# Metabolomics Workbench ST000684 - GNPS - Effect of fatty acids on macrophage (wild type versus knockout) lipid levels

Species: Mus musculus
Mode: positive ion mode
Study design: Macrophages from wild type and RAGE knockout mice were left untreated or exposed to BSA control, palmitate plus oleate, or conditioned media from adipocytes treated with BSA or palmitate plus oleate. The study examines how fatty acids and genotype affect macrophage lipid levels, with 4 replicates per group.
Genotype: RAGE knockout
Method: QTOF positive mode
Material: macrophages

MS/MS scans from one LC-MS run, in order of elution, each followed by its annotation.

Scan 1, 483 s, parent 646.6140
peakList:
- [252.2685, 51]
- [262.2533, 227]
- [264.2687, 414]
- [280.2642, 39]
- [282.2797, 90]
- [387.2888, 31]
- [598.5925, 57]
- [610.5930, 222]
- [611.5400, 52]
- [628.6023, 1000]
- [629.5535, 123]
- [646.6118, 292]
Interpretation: Level 3: Cer 42:3;O2 | C42H79NO3 | [M+H]+.
Peak assignments: m/z 252.2685 C17H34N+; m/z 262.2533 C18H32N+; m/z 264.2687 C18H34N+; m/z 282.2797 C18H36NO+; m/z 598.5925 C41H76NO+ (loss of CH4O2); m/z 610.5930 C42H76NO+ (loss of 2 H2O); m/z 628.6023 C42H78NO2+ (loss of H2O); m/z 646.6118 C42H80NO3+ (precursor)

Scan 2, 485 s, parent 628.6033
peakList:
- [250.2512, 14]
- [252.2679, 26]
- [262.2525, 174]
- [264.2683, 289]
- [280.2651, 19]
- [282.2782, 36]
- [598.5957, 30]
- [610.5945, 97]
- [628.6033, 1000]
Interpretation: The ion is C42H78NO2+. Confidence 0.99.
Peak assignments: m/z 252.2679 C17H34N+; m/z 262.2525 C18H32N+; m/z 264.2683 C18H34N+; m/z 280.2651 C18H34NO+; m/z 282.2782 C18H36NO+; m/z 598.5957 C41H76NO+ (loss of CH2O); m/z 610.5945 C42H76NO+ (loss of H2O); m/z 628.6033 C42H78NO2+ (precursor)

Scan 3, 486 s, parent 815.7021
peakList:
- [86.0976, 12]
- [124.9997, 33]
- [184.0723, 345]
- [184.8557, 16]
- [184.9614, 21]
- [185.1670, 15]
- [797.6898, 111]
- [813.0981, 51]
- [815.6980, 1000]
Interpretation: Lipid: SM 42:1;O2 (C47H95N2O6P, [M+H]+).
Peak assignments: m/z 124.9997 C2H6O4P+; m/z 184.0723 C5H15NO4P+; m/z 797.6898 C47H94N2O5P+ (loss of H2O); m/z 815.6980 C47H96N2O6P+ (precursor)

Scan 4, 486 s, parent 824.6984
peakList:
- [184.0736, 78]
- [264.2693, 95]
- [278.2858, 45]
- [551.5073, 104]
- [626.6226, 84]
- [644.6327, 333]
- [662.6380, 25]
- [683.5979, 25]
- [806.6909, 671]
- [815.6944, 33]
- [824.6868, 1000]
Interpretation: [M+H]+ of HexCer 43:2;O2, C49H93NO8. Confidence 0.97.
Peak assignments: m/z 184.0736 C9H12O4+•; m/z 264.2693 C18H34N+; m/z 278.2858 C19H36N+; m/z 626.6226 C43H80NO+ (loss of C6H14O7); m/z 644.6327 C43H82NO2+ (loss of C6H12O6); m/z 806.6909 C49H92NO7+ (loss of H2O)

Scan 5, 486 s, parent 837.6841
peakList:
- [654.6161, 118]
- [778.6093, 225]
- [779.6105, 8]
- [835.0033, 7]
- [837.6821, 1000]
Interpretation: [M+Na]+ of SM 42:1;O2, C47H95N2O6P. Confidence 0.94.
Peak assignments: m/z 778.6093 C44H86NNaO6P+ (loss of C3H9N); m/z 837.6821 C47H95N2NaO6P+ (precursor)

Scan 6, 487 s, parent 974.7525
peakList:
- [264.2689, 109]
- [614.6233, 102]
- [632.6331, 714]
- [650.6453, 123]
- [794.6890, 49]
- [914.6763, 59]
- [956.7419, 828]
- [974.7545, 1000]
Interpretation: Ion C54H104NO13+, likely [M+H]+ of C54H103NO13; structure open. Likely class: Sphingolipids. Confidence 1.00.
Peak assignments: m/z 264.2689 C18H34N+; m/z 614.6233 C42H80NO+; m/z 632.6331 C42H82NO2+; m/z 650.6453 C42H84NO3+; m/z 794.6890 C48H92NO7+ (loss of C6H12O6); m/z 956.7419 C54H102NO12+ (loss of H2O); m/z 974.7545 C54H104NO13+ (precursor)

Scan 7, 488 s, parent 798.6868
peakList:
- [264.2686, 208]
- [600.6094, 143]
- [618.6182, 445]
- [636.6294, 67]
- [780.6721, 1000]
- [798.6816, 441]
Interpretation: Ion C47H92NO8+, likely [M+H]+ of C47H91NO8; structure open. Confidence 1.00.
Peak assignments: m/z 264.2686 C18H34N+; m/z 600.6094 C41H78NO+ (loss of C6H14O7); m/z 618.6182 C41H80NO2+ (loss of C6H12O6); m/z 636.6294 C41H82NO3+ (loss of C6H10O5); m/z 780.6721 C47H90NO7+ (loss of H2O); m/z 798.6816 C47H92NO8+ (precursor)

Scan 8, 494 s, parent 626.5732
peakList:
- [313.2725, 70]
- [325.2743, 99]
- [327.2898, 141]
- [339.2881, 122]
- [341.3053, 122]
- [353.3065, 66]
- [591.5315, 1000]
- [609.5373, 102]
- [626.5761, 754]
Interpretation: Ion C38H76NO5+, likely [M+NH4]+ of C38H72O5; structure open. Likely class: Glycerolipids. Confidence 0.99.
Peak assignments: m/z 313.2725 C19H37O3+; m/z 325.2743 C20H37O3+; m/z 327.2898 C20H39O3+; m/z 339.2881 C21H39O3+; m/z 341.3053 C21H41O3+; m/z 353.3065 C22H41O3+; m/z 591.5315 C38H71O4+ (loss of H2O + NH3); m/z 626.5761 C38H76NO5+ (precursor)

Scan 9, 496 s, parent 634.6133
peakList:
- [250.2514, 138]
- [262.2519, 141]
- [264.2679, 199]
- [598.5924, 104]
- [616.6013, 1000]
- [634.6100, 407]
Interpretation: Ion C41H80NO3+, likely [M+H]+ of C41H79NO3; structure open. Confidence 0.98.
Peak assignments: m/z 250.2514 C17H32N+; m/z 262.2519 C18H32N+; m/z 264.2679 C18H34N+; m/z 598.5924 C41H76NO+ (loss of 2 H2O); m/z 616.6013 C41H78NO2+ (loss of H2O); m/z 634.6100 C41H80NO3+ (precursor)

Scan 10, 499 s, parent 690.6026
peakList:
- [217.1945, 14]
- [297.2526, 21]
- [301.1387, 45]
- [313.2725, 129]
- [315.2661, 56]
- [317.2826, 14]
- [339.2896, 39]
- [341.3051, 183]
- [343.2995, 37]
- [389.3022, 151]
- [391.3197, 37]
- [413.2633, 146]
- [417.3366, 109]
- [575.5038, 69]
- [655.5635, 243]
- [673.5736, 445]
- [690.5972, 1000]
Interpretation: Level 3: DG 40:4 | C43H76O5 | [M+NH4]+.
Peak assignments: m/z 313.2725 C19H37O3+; m/z 339.2896 C21H39O3+; m/z 341.3051 C21H41O3+; m/z 343.2995 C24H39O+; m/z 391.3197 C25H43O3+; m/z 417.3366 C27H45O3+; m/z 575.5038 C37H67O4+ (loss of C6H13NO); m/z 655.5635 C43H75O4+ (loss of H2O + NH3); m/z 673.5736 C43H77O5+ (loss of NH3); m/z 690.5972 C43H80NO5+ (precursor)

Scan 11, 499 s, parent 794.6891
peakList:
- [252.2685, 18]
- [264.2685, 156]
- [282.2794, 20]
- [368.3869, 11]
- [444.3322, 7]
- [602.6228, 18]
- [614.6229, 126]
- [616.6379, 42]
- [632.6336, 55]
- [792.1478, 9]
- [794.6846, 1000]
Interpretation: Ion C48H92NO7+, likely [M+H-H2O]+ of C48H93NO8; structure open. Confidence 0.99.
Peak assignments: m/z 252.2685 C17H34N+; m/z 264.2685 C18H34N+; m/z 282.2794 C18H36NO+; m/z 368.3869 C24H50NO+; m/z 444.3322 C24H46NO6+; m/z 602.6228 C41H80NO+ (loss of C7H12O6); m/z 614.6229 C42H80NO+ (loss of C6H12O6); m/z 616.6379 C42H82NO+ (loss of C6H10O6); m/z 632.6336 C42H82NO2+ (loss of C6H10O5); m/z 794.6846 C48H92NO7+ (precursor)

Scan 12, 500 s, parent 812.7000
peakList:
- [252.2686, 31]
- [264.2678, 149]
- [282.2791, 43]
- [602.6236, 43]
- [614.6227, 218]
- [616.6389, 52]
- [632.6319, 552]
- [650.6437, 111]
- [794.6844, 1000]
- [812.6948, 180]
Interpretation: Ion C48H94NO8+, likely [M+H]+ of C48H93NO8; structure open. Confidence 1.00.
Peak assignments: m/z 264.2678 C18H34N+; m/z 282.2791 C18H36NO+; m/z 602.6236 C41H80NO+; m/z 614.6227 C42H80NO+ (loss of C6H14O7); m/z 616.6389 C42H82NO+ (loss of C6H12O7); m/z 632.6319 C42H82NO2+ (loss of C6H12O6); m/z 650.6437 C42H84NO3+ (loss of C6H10O5); m/z 794.6844 C48H92NO7+ (loss of H2O); m/z 812.6948 C48H94NO8+ (precursor)

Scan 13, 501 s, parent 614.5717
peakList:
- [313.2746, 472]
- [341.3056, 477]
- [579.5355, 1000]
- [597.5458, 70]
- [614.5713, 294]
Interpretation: Lipid: DG 16:0_18:0 (C37H72O5, [M+NH4]+).
Peak assignments: m/z 313.2746 C19H37O3+; m/z 341.3056 C21H41O3+; m/z 579.5355 C37H71O4+ (loss of H2O + NH3); m/z 597.5458 C37H73O5+ (loss of NH3); m/z 614.5713 C37H76NO5+ (precursor)

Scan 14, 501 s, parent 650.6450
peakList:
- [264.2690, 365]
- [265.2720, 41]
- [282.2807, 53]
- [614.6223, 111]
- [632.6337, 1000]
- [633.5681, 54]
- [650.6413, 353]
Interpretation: Level 3: Cer 18:1;O2/24:0 | C42H83NO3 | [M+H]+.
Peak assignments: m/z 264.2690 C18H34N+; m/z 282.2807 C18H36NO+; m/z 614.6223 C42H80NO+ (loss of 2 H2O); m/z 632.6337 C42H82NO2+ (loss of H2O); m/z 650.6413 C42H84NO3+ (precursor)

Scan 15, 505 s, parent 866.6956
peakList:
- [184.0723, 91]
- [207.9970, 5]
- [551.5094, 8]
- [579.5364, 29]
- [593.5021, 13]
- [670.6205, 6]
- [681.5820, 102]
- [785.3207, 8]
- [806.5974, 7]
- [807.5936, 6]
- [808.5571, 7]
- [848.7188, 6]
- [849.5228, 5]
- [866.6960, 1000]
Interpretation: The ion is best explained as C51H97NO7P+.
Peak assignments: m/z 184.0723 C5H15NO4P+; m/z 579.5364 C37H71O4+; m/z 866.6960 C51H97NO7P+ (precursor)

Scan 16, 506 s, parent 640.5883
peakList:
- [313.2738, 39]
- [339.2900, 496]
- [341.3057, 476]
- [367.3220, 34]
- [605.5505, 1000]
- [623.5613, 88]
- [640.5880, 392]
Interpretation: Level 3: DG 18:0_18:1 | C39H74O5 | [M+NH4]+.
Peak assignments: m/z 339.2900 C21H39O3+; m/z 341.3057 C21H41O3+; m/z 605.5505 C39H73O4+ (loss of H2O + NH3); m/z 623.5613 C39H75O5+ (loss of NH3); m/z 640.5880 C39H78NO5+ (precursor)

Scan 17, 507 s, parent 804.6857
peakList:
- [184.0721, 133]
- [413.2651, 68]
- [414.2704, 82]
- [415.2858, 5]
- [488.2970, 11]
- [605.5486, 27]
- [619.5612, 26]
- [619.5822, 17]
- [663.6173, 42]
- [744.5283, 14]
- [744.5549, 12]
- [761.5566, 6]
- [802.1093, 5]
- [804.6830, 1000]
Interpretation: [M+H]+ of PC O-38:0, C46H94NO7P (rule-based lipid annotation).
Peak assignments: m/z 184.0721 C5H15NO4P+; m/z 413.2651 C19H42O7P+; m/z 619.5822 C37H80O4P+ (loss of C9H15NO3); m/z 804.6830 C46H95NO7P+ (precursor)

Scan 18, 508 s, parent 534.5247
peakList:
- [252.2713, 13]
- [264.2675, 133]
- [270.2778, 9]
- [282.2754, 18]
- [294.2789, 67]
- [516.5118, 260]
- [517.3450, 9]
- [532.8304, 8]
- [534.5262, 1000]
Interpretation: [M+H-H2O]+ of Cer 18:1;O2/17:0, C35H69NO3 (rule-based lipid annotation).
Peak assignments: m/z 264.2675 C18H34N+; m/z 294.2789 C19H36NO+; m/z 516.5118 C35H66NO+ (loss of H2O); m/z 534.5262 C35H68NO2+ (precursor)

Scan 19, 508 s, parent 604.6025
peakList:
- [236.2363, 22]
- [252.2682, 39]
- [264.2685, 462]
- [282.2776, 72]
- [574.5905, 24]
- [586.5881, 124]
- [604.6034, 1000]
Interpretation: The ion is C40H78NO2+. Confidence 1.00.
Peak assignments: m/z 236.2363 C16H30N+; m/z 252.2682 C17H34N+; m/z 264.2685 C18H34N+; m/z 282.2776 C18H36NO+; m/z 574.5905 C39H76NO+ (loss of CH2O); m/z 604.6034 C40H78NO2+ (precursor)

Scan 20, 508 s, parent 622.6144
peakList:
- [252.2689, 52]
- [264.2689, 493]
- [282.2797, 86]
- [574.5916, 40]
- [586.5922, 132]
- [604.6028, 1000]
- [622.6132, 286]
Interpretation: ceramide; Cer 18:1;O2/22:0; C40H79NO3; [M+H]+.
Peak assignments: m/z 252.2689 C17H34N+; m/z 264.2689 C18H34N+; m/z 282.2797 C18H36NO+; m/z 586.5922 C40H76NO+ (loss of 2 H2O); m/z 604.6028 C40H78NO2+ (loss of H2O); m/z 622.6132 C40H80NO3+ (precursor)

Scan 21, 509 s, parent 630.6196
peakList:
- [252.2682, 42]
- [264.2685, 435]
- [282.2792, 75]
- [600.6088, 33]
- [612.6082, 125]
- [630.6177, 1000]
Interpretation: The ion is C42H80NO2+. Likely class: Sphingolipids. Confidence 1.00.
Peak assignments: m/z 252.2682 C17H34N+; m/z 264.2685 C18H34N+; m/z 282.2792 C18H36NO+; m/z 600.6088 C41H78NO+ (loss of CH2O); m/z 612.6082 C42H78NO+ (loss of H2O); m/z 630.6177 C42H80NO2+ (precursor)

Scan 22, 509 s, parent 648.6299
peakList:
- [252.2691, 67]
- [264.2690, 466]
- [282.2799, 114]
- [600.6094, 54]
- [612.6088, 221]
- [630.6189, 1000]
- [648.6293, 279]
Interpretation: Cer 18:1;O2/24:1, C42H81NO3, [M+H]+; ceramide by its class-specific fragments.
Peak assignments: m/z 252.2691 C17H34N+; m/z 264.2690 C18H34N+; m/z 282.2799 C18H36NO+; m/z 600.6094 C41H78NO+ (loss of CH4O2); m/z 612.6088 C42H78NO+ (loss of 2 H2O); m/z 630.6189 C42H80NO2+ (loss of H2O); m/z 648.6293 C42H82NO3+ (precursor)

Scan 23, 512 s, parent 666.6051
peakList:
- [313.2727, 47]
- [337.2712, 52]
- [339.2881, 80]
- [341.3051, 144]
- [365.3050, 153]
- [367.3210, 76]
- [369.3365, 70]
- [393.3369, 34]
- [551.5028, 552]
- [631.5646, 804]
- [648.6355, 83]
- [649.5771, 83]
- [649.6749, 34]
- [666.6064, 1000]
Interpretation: Ion C41H80NO5+, likely [M+NH4]+ of C41H76O5; structure open. Likely class: Glycerolipids. Confidence 0.99.
Peak assignments: m/z 313.2727 C19H37O3+; m/z 339.2881 C21H39O3+; m/z 341.3051 C21H41O3+; m/z 365.3050 C23H41O3+; m/z 367.3210 C23H43O3+; m/z 369.3365 C23H45O3+; m/z 393.3369 C25H45O3+; m/z 551.5028 C35H67O4+ (loss of C6H13NO); m/z 631.5646 C41H75O4+ (loss of H2O + NH3); m/z 649.5771 C41H77O5+ (loss of NH3); m/z 666.6064 C41H80NO5+ (precursor)

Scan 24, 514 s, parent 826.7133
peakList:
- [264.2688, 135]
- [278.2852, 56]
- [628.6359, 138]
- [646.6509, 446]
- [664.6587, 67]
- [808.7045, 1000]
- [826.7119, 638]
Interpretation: Ion C49H96NO8+, likely [M+H]+ of C49H95NO8; structure open. Confidence 0.99.
Peak assignments: m/z 264.2688 C18H34N+; m/z 278.2852 C19H36N+; m/z 628.6359 C43H82NO+ (loss of C6H14O7); m/z 646.6509 C43H84NO2+ (loss of C6H12O6); m/z 664.6587 C43H86NO3+ (loss of C6H10O5); m/z 808.7045 C49H94NO7+ (loss of H2O); m/z 826.7119 C49H96NO8+ (precursor)

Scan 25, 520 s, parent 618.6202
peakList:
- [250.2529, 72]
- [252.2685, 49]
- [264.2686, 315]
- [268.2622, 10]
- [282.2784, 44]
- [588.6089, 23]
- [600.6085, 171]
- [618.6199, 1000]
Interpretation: The ion is C41H80NO2+. Likely class: Sphingolipids. Confidence 1.00.
Peak assignments: m/z 250.2529 C17H32N+; m/z 252.2685 C17H34N+; m/z 264.2686 C18H34N+; m/z 282.2784 C18H36NO+; m/z 588.6089 C40H78NO+ (loss of CH2O); m/z 600.6085 C41H78NO+ (loss of H2O); m/z 618.6199 C41H80NO2+ (precursor)

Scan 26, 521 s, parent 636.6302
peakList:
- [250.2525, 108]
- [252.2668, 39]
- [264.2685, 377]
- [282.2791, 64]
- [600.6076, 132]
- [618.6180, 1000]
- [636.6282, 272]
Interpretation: Level 3: Cer 18:1;O2/23:0 | C41H81NO3 | [M+H]+.
Peak assignments: m/z 250.2525 C17H32N+; m/z 264.2685 C18H34N+; m/z 282.2791 C18H36NO+; m/z 600.6076 C41H78NO+ (loss of 2 H2O); m/z 618.6180 C41H80NO2+ (loss of H2O); m/z 636.6282 C41H82NO3+ (precursor)

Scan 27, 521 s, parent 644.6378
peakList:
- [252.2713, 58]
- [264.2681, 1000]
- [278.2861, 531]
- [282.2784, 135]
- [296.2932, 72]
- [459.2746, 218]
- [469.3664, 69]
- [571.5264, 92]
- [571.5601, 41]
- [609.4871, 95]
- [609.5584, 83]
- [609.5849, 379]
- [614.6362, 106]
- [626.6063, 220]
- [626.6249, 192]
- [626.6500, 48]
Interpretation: Precursor ion composition C43H82NO2+; no structure assigned.
Peak assignments: m/z 264.2681 C18H34N+; m/z 282.2784 C18H36NO+; m/z 296.2932 C19H38NO+; m/z 626.6249 C43H80NO+ (loss of H2O)

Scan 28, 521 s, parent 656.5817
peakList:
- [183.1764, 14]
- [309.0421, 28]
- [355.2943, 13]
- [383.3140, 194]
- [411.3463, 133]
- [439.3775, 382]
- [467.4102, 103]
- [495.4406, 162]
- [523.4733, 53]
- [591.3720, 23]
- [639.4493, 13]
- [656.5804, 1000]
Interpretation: [M+NH4]+ of TG 36:0, C39H74O6 (rule-based lipid annotation).
Peak assignments: m/z 383.3140 C23H43O4+; m/z 411.3463 C25H47O4+; m/z 439.3775 C27H51O4+; m/z 467.4102 C29H55O4+ (loss of C10H23NO2); m/z 495.4406 C31H59O4+ (loss of C8H19NO2); m/z 523.4733 C33H63O4+ (loss of C6H15NO2); m/z 656.5804 C39H78NO6+ (precursor)

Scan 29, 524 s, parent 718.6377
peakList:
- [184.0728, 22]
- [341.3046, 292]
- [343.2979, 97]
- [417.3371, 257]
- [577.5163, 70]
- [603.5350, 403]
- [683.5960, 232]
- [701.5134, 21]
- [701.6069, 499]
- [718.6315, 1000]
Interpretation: Lipid: DG 18:0_24:4 (C45H80O5, [M+NH4]+). Double-bond positions are not determined.
Peak assignments: m/z 341.3046 C21H41O3+; m/z 343.2979 C24H39O+; m/z 417.3371 C27H45O3+; m/z 577.5163 C37H69O4+ (loss of C8H15NO); m/z 603.5350 C39H71O4+ (loss of C6H13NO); m/z 683.5960 C45H79O4+ (loss of H2O + NH3); m/z 701.6069 C45H81O5+ (loss of NH3); m/z 718.6315 C45H84NO5+ (precursor)
